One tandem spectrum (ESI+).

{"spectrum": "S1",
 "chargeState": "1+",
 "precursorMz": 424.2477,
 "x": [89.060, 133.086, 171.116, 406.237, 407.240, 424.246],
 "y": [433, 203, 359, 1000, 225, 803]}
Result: The ion is C26H34NO4+. Collision energy 28.
Peaks:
  171.116 C13H15+
  406.237 C26H32NO3+ (H2O lost)
  424.246 C26H34NO4+ precursor
